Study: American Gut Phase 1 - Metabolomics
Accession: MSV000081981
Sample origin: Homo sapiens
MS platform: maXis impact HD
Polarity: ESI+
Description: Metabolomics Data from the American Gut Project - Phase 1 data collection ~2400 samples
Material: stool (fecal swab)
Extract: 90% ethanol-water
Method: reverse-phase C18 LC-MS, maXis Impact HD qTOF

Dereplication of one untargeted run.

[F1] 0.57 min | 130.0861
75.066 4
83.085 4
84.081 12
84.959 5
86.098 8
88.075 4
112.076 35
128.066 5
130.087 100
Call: Likely formula C6H11NO2 ([M+H]+, ion C6H12NO2+). Estimated probability 0.97.
Chance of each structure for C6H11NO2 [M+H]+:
- Nipecotic acid, O=C(O)C1CCCNC1 (0.33)
- Isonipecotic acid, O=C(O)C1CCNCC1 (0.05)
- other (0.62)
Assigned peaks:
- 84.081 C5H10N+ loss of CH2O2
- 88.075 C4H10NO+ loss of C2H2O
- 112.076 C6H10NO+ loss of H2O
- 130.087 C6H12NO2+ precursor

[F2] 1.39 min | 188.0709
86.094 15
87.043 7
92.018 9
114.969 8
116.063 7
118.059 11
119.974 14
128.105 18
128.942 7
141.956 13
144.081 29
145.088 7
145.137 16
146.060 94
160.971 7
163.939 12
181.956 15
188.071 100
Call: Ion formula C11H10NO2+; adduct and structure open. Estimated probability 0.94.
Assigned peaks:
- 144.081 C10H10N+ loss of CO2
- 146.060 C9H8NO+ loss of C2H2O
- 188.071 C11H10NO2+ precursor

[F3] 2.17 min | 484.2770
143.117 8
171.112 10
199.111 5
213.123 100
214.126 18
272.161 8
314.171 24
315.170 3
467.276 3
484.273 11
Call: Likely formula C22H37N5O7 ([M+H]+, ion C22H38N5O7+). Estimated probability 0.94.
Assigned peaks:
- 213.123 C10H17N2O3+
- 272.161 C12H22N3O4+
- 314.171 C14H24N3O5+ loss of C8H14N2O2
- 484.273 C22H38N5O7+ precursor

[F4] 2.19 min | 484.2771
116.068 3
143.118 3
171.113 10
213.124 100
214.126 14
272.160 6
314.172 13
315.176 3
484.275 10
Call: Likely formula C22H37N5O7 ([M+H]+, ion C22H38N5O7+). Estimated probability 0.97.
Assigned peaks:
- 171.113 C8H15N2O2+
- 213.124 C10H17N2O3+
- 272.160 C12H22N3O4+
- 314.172 C16H26O6+•
- 484.275 C22H38N5O7+ precursor

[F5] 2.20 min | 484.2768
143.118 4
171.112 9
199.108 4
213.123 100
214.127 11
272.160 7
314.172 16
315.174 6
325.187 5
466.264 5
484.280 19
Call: Likely formula C22H37N5O7 ([M+H]+, ion C22H38N5O7+). Estimated probability 0.97.
Assigned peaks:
- 171.112 C8H15N2O2+
- 213.123 C10H17N2O3+
- 272.160 C12H22N3O4+
- 314.172 C16H26O6+•
- 325.187 C15H25N4O4+ loss of C7H13NO3
- 484.280 C22H38N5O7+ precursor

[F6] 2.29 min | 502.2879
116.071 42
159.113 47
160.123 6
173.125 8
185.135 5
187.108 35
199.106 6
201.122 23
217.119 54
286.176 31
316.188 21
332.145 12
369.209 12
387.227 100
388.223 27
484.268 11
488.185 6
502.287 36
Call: Likely formula C22H39N5O8 ([M+H]+, ion C22H40N5O8+). Class: Carboxylic acids and derivatives. Estimated probability 0.97.
Chance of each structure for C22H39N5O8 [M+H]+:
- CC(C)C(NC(=O)C(N)CO)C(=O)NC(C(=O)NC(C(=O)N1CCCC1C(=O)O)C(C)O)C(C)C (0.34)
- other (0.66)
Assigned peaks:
- 116.071 C5H10NO2+
- 159.113 C7H15N2O2+
- 187.108 C8H15N2O3+
- 217.119 C9H17N2O4+
- 286.176 C13H24N3O4+
- 332.145 C13H22N3O7+ loss of C9H18N2O
- 387.227 C20H29N5O3+•
- 388.223 C21H30N3O4+ loss of CH10N2O4
- 502.287 C22H40N5O8+ precursor

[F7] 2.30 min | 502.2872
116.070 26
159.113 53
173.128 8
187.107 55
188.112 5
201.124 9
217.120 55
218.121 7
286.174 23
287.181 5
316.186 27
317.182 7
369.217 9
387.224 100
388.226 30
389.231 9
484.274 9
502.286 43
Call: Likely formula C22H39N5O8 ([M+H]+, ion C22H40N5O8+). Class: Carboxylic acids and derivatives. Estimated probability 0.97.
Chance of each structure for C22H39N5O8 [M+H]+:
- CC(C)C(NC(=O)C(N)CO)C(=O)NC(C(=O)NC(C(=O)N1CCCC1C(=O)O)C(C)O)C(C)C (0.34)
- other (0.66)
Assigned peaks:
- 116.070 C5H10NO2+
- 159.113 C7H15N2O2+
- 173.128 C8H17N2O2+
- 187.107 C8H15N2O3+
- 201.124 C9H17N2O3+
- 316.186 C14H26N3O5+ loss of C8H14N2O3
- 317.182 C13H25N4O5+ loss of C9H15NO3
- 387.224 C17H31N4O6+ loss of C5H9NO2
- 502.286 C22H40N5O8+ precursor

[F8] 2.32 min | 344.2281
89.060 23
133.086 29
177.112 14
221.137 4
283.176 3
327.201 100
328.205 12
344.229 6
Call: heptaethylene glycol, OCCOCCOCCOCCOCCOCCOCCO; C14H30O8, [M+NH4]+. No standard was run. Class: Organooxygen compounds. Estimated probability 0.97.
Chance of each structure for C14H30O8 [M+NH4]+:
- heptaethylene glycol, OCCOCCOCCOCCOCCOCCOCCO (0.97)
- other (0.03)
Assigned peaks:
- 89.060 C4H9O2+ from *CCOCCO
- 133.086 C6H13O3+ from *CCOCCOCCO
- 177.112 C8H17O4+ from *CCOCCOCCOCCO
- 327.201 C14H31O8+ loss of NH3
- 344.229 C14H34NO8+ precursor

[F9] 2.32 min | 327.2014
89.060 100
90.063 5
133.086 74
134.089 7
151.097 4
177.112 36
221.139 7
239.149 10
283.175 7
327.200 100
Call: Ion formula C14H31O8+; adduct and structure open. Class: Organooxygen compounds. Estimated probability 1.00.
Assigned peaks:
- 89.060 C4H9O2+
- 133.086 C6H13O3+ loss of C8H18O5
- 177.112 C8H17O4+ loss of C6H14O4
- 221.139 C10H21O5+ loss of C4H10O3
- 239.149 C10H23O6+ loss of C4H8O2
- 283.175 C12H27O7+ loss of C2H4O
- 327.200 C14H31O8+ precursor

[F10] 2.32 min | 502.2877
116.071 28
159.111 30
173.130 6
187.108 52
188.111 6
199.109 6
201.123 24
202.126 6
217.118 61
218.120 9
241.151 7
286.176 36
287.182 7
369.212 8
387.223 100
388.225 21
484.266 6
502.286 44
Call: Likely formula C22H39N5O8 ([M+H]+, ion C22H40N5O8+). Class: Carboxylic acids and derivatives. Estimated probability 0.97.
Chance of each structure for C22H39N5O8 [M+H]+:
- CC(C)C(NC(=O)C(N)CO)C(=O)NC(C(=O)NC(C(=O)N1CCCC1C(=O)O)C(C)O)C(C)C (0.34)
- other (0.66)
Assigned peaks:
- 116.071 C5H10NO2+
- 187.108 C8H15N2O3+
- 201.123 C9H17N2O3+
- 217.118 C9H17N2O4+
- 241.151 C7H21N4O5+
- 286.176 C13H24N3O4+
- 369.212 C17H29N4O5+ loss of C5H11NO3
- 387.223 C17H31N4O6+ loss of C5H9NO2
- 502.286 C22H40N5O8+ precursor

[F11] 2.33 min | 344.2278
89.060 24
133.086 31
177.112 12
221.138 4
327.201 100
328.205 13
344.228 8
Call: heptaethylene glycol, OCCOCCOCCOCCOCCOCCOCCO; C14H30O8, [M+NH4]+. No standard was run. Class: Organooxygen compounds. Estimated probability 0.97.
Chance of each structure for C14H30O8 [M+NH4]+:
- heptaethylene glycol, OCCOCCOCCOCCOCCOCCOCCO (0.97)
- other (0.03)
Assigned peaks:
- 89.060 C4H9O2+ from *CCOCCO
- 133.086 C6H13O3+ from *CCOCCOCCO
- 177.112 C8H17O4+ from *CCOCCOCCOCCO
- 327.201 C14H31O8+ loss of NH3
- 344.228 C14H34NO8+ precursor

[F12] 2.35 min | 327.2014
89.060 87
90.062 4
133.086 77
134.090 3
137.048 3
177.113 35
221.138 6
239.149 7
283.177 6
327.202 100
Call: Ion formula C14H31O8+; adduct and structure open. Class: Organooxygen compounds. Estimated probability 1.00.
Assigned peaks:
- 89.060 C4H9O2+
- 133.086 C6H13O3+ loss of C8H18O5
- 177.113 C8H17O4+ loss of C6H14O4
- 221.138 C10H21O5+ loss of C4H10O3
- 239.149 C10H23O6+ loss of C4H8O2
- 327.202 C14H31O8+ precursor

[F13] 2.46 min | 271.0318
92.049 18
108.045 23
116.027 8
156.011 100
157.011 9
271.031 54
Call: Level 2: sulfamethizole | C9H10N4O2S2 | [M+H]+ | Cc1nnc(NS(=O)(=O)c2ccc(N)cc2)s1. Compound class: Benzenoids / Benzene and substituted derivatives.
Assigned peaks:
- 92.049 C6H6N+ from *c1ccc(N)cc1
- 108.045 C6H6NO+ loss of C3H5N3OS2
- 116.027 C3H6N3S+ loss of C6H5NO2S
- 156.011 C6H6NO2S+ from *S(=O)(=O)c1ccc(N)cc1
- 271.031 C9H11N4O2S2+ precursor

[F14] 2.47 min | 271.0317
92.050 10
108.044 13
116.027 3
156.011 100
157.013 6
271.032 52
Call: Neutral formula C9H10N4O2S2 ([M+H]+); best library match sulfamethizole, SMILES Cc1nnc(NS(=O)(=O)c2ccc(N)cc2)s1. Compound class: Benzenoids / Benzene and substituted derivatives.
Assigned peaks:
- 92.050 C6H6N+ from *c1ccc(N)cc1
- 108.044 C6H6NO+ loss of C3H5N3OS2
- 116.027 C3H6N3S+ loss of C6H5NO2S
- 156.011 C6H6NO2S+ from *S(=O)(=O)c1ccc(N)cc1
- 271.032 C9H11N4O2S2+ precursor

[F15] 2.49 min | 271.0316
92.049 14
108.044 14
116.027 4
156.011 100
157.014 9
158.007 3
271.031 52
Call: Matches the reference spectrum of sulfamethizole. Formula C9H10N4O2S2, ion [M+H]+, structure Cc1nnc(NS(=O)(=O)c2ccc(N)cc2)s1. (Benzenoids / Benzene and substituted derivatives).
Assigned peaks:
- 92.049 C6H6N+ from *c1ccc(N)cc1
- 108.044 C6H6NO+ loss of C3H5N3OS2
- 116.027 C3H6N3S+ loss of C6H5NO2S
- 156.011 C6H6NO2S+ from *S(=O)(=O)c1ccc(N)cc1
- 271.031 C9H11N4O2S2+ precursor

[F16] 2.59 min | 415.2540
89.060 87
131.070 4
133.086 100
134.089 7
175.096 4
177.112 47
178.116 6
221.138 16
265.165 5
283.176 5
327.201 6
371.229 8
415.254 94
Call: Level 2: Nonaethylene glycol | C18H38O10 | [M+H]+ | OCCOCCOCCOCCOCCOCCOCCOCCOCCO. Compound class: Organic oxygen compounds / Organooxygen compounds.
Assigned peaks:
- 89.060 C4H9O2+ from *CCOCCO
- 131.070 C6H11O3+
- 133.086 C6H13O3+ from *CCOCCOCCO
- 175.096 C8H15O4+
- 177.112 C8H17O4+ from *CCOCCOCCOCCO
- 221.138 C10H21O5+ from *CCOCCOCCOCCOCCO
- 265.165 C12H25O6+ from *CCOCCOCCOCCOCCOCCO
- 283.176 C12H27O7+ from *OCCOCCOCCOCCOCCOCCO
- 327.201 C14H31O8+ from *OCCOCCOCCOCCOCCOCCOCCO
- 415.254 C18H39O10+ precursor

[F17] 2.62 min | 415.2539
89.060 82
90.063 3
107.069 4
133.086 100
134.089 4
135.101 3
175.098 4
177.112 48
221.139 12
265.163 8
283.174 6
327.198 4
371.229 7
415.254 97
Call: Neutral formula C18H38O10 ([M+H]+); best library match Nonaethylene glycol, SMILES OCCOCCOCCOCCOCCOCCOCCOCCOCCO. Belongs to Organic oxygen compounds / Organooxygen compounds.
Assigned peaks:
- 89.060 C4H9O2+ from *CCOCCO
- 107.069 C4H11O3+ from *OCCOCCO
- 133.086 C6H13O3+ from *CCOCCOCCO
- 177.112 C8H17O4+ from *CCOCCOCCOCCO
- 221.139 C10H21O5+ from *CCOCCOCCOCCOCCO
- 265.163 C12H25O6+ from *CCOCCOCCOCCOCCOCCO
- 371.229 C16H35O9+ loss of C2H4O
- 415.254 C18H39O10+ precursor

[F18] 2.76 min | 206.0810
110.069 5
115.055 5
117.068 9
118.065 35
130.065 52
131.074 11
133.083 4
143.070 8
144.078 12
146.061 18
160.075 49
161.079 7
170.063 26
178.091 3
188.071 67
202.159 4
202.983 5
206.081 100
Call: Indolelactic acid, C11H11NO3, [M+H]+, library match (level 2). SMILES O=C(O)C(O)Cc1c[nH]c2ccccc12. Compound class: Indoles and derivatives.
Assigned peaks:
- 115.055 C9H7+ loss of C2H5NO3
- 118.065 C8H8N+ from *c1c[nH]c2ccccc12
- 130.065 C9H8N+ indolylmethyl (quinolinium)
- 131.074 C9H9N+•
- 146.061 C9H8NO+ loss of C2H4O2
- 160.075 C10H10NO+ loss of CH2O2
- 188.071 C11H10NO2+ loss of H2O
- 206.081 C11H12NO3+ precursor

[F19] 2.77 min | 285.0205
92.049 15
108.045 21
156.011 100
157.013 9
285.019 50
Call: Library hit: Sulfachloropyridazine; C10H9ClN4O2S; [M+H]+; Nc1ccc(S(=O)(=O)Nc2ccc(Cl)nn2)cc1. The spectrum does not separate it from Sulfaclozine (Nc1ccc(S(=O)(=O)Nc2cncc(Cl)n2)cc1). Class: Benzene and substituted derivatives.
Assigned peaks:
- 92.049 C6H6N+ loss of C4H4ClN3O2S
- 108.045 C6H6NO+ loss of C4H4ClN3OS
- 156.011 C6H6NO2S+ loss of C4H4ClN3
- 285.019 C10H10ClN4O2S+ precursor

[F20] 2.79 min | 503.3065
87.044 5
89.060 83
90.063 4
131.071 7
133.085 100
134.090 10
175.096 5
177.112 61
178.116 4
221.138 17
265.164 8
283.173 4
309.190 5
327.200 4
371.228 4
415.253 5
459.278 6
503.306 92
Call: Putatively undecaethylene glycol (C22H46O12, [M+H]+): OCCOCCOCCOCCOCCOCCOCCOCCOCCOCCOCCO. Class: Organic oxygen compounds > Organooxygen compounds.
Assigned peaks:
- 87.044 C4H7O2+
- 89.060 C4H9O2+ from *CCOCCO
- 131.071 C6H11O3+
- 133.085 C6H13O3+ from *CCOCCOCCO
- 175.096 C8H15O4+
- 177.112 C8H17O4+ from *CCOCCOCCOCCO
- 221.138 C10H21O5+ from *CCOCCOCCOCCOCCO
- 265.164 C12H25O6+ from *CCOCCOCCOCCOCCOCCO
- 327.200 C14H31O8+ from *OCCOCCOCCOCCOCCOCCOCCO
- 503.306 C22H47O12+ precursor

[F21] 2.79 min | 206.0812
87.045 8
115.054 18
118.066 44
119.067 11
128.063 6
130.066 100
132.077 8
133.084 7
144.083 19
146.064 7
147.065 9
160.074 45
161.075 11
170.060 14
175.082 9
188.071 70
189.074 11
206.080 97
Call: [M+H]+, C11H11NO3, O=C(O)C(O)Cc1c[nH]c2ccccc12, Indolelactic acid [level 2]. Class: Organoheterocyclic compounds > Indoles and derivatives.
Assigned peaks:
- 115.054 C9H7+ loss of C2H5NO3
- 118.066 C8H8N+ from *c1c[nH]c2ccccc12
- 130.066 C9H8N+ indolylmethyl (quinolinium)
- 170.060 C11H8NO+ loss of 2 H2O
- 188.071 C11H10NO2+ loss of H2O
- 206.080 C11H12NO3+ precursor

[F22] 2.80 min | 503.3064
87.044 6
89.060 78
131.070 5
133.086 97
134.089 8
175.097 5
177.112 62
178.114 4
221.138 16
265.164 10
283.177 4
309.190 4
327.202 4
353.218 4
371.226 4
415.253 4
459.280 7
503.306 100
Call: [M+H]+, C22H46O12, OCCOCCOCCOCCOCCOCCOCCOCCOCCOCCOCCO, undecaethylene glycol [level 2]. Class: Organic oxygen compounds > Organooxygen compounds.
Assigned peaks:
- 87.044 C4H7O2+
- 89.060 C4H9O2+ from *CCOCCO
- 131.070 C6H11O3+
- 133.086 C6H13O3+ from *CCOCCOCCO
- 175.097 C8H15O4+
- 177.112 C8H17O4+ from *CCOCCOCCOCCO
- 221.138 C10H21O5+ from *CCOCCOCCOCCOCCO
- 265.164 C12H25O6+ from *CCOCCOCCOCCOCCOCCO
- 327.202 C14H31O8+ from *OCCOCCOCCOCCOCCOCCOCCO
- 459.280 C20H43O11+ loss of C2H4O
- 503.306 C22H47O12+ precursor

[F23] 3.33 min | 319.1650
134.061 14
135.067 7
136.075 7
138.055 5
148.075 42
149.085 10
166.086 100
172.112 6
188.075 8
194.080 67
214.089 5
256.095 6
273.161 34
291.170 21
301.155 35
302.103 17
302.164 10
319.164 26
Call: Likely formula C17H22N2O4 ([M+H]+, ion C17H23N2O4+). Estimated probability 0.92.
Assigned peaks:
- 134.061 C8H8NO+ loss of C9H15NO3
- 136.075 C8H10NO+ loss of C9H13NO3
- 138.055 C7H8NO2+ loss of C10H15NO2
- 148.075 C9H10NO+ loss of C8H13NO3
- 166.086 C9H12NO2+ loss of C8H11NO2
- 172.112 C12H14N+ loss of C5H9NO4
- 194.080 C10H12NO3+ loss of C7H11NO
- 273.161 C16H21N2O2+ loss of CH2O2
- 291.170 C16H23N2O3+ loss of CO
- 301.155 C17H21N2O3+ loss of H2O
- 319.164 C17H23N2O4+ precursor

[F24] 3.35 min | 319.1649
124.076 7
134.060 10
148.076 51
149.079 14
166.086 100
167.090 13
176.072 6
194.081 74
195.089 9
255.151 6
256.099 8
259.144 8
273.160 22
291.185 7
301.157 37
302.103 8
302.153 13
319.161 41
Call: Likely formula C17H22N2O4 ([M+H]+, ion C17H23N2O4+). Estimated probability 0.92.
Assigned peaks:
- 124.076 C7H10NO+ loss of C10H13NO3
- 134.060 C8H8NO+ loss of C9H15NO3
- 148.076 C9H10NO+ loss of C8H13NO3
- 166.086 C9H12NO2+ loss of C8H11NO2
- 194.081 C10H12NO3+ loss of C7H11NO
- 259.144 C15H19N2O2+ loss of C2H4O2
- 273.160 C16H21N2O2+ loss of CH2O2

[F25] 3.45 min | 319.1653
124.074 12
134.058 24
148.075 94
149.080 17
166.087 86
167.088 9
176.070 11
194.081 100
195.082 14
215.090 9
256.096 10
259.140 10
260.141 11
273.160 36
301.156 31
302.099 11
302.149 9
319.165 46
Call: Likely formula C17H22N2O4 ([M+H]+, ion C17H23N2O4+). Estimated probability 0.91.
Assigned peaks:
- 148.075 C9H10NO+ loss of C8H13NO3
- 166.087 C9H12NO2+ loss of C8H11NO2
- 176.070 C10H10NO2+ loss of C7H13NO2
- 194.081 C10H12NO3+ loss of C7H11NO
- 256.096 C15H14NO3+ loss of C2H9NO
- 260.141 C16H20O3+•
- 273.160 C16H21N2O2+ loss of CH2O2
- 319.165 C17H23N2O4+ precursor

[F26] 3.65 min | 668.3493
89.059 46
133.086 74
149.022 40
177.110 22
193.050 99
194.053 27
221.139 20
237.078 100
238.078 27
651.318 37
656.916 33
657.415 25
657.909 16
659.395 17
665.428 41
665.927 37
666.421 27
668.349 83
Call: Ion formula C30H54NO15+; adduct and structure open. Class: Benzene and substituted derivatives. Estimated probability 0.97.
Assigned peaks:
- 89.059 C4H9O2+
- 133.086 C6H13O3+
- 149.022 C8H5O3+
- 193.050 C10H9O4+
- 221.139 C10H21O5+
- 237.078 C15H11NO2+•
- 238.078 C19H10+•
- 668.349 C30H54NO15+ precursor

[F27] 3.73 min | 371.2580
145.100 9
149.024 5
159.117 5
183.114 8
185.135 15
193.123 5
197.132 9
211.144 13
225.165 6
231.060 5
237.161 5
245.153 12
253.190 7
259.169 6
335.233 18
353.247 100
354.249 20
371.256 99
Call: Ion formula C24H35O3+; adduct and structure open. Estimated probability 1.00.
Assigned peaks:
- 149.024 C8H5O3+
- 159.117 C12H15+
- 197.132 C15H17+ loss of C9H18O3
- 245.153 C16H21O2+ loss of C8H14O
- 259.169 C17H23O2+ loss of C7H12O
- 353.247 C24H33O2+ loss of H2O
- 371.256 C24H35O3+ precursor

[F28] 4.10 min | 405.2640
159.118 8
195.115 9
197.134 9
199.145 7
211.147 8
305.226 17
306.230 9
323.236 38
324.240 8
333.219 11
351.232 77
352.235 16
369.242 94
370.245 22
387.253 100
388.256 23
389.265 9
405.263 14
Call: Neutral formula C24H36O5 ([M+H]+); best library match 3a-7,12-diketo-cholanic-acid, SMILES CC(CCC(=O)O)C1CCC2C3C(=O)CC4CC(O)CCC4(C)C3CC(=O)C12C. (Steroids and steroid derivatives).
Assigned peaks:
- 305.226 C23H29+ loss of CH8O5
- 323.236 C23H31O+ loss of CH6O4
- 351.232 C24H31O2+ loss of 3 H2O
- 369.242 C24H33O3+ loss of 2 H2O
- 387.253 C24H35O4+ loss of H2O
- 405.263 C24H37O5+ precursor

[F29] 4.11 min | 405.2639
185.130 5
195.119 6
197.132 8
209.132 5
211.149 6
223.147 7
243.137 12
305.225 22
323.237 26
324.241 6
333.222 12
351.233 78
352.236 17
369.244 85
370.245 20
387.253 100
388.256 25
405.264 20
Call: Putatively 3a-7,12-diketo-cholanic-acid (C24H36O5, [M+H]+): CC12C(=O)CC3C(C(=O)CC4CC(O)CCC43C)C1CCC2C(C)CCC(=O)O. Compound class: Lipids and lipid-like molecules > Steroids and steroid derivatives.
Assigned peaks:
- 197.132 C15H17+
- 211.149 C16H19+ loss of C8H18O5
- 243.137 C16H19O2+ loss of C8H18O3
- 323.237 C23H31O+ loss of CH6O4
- 333.222 C24H29O+ loss of H8O4
- 351.233 C24H31O2+ loss of 3 H2O
- 369.244 C24H33O3+ loss of 2 H2O
- 387.253 C24H35O4+ loss of H2O
- 405.264 C24H37O5+ precursor
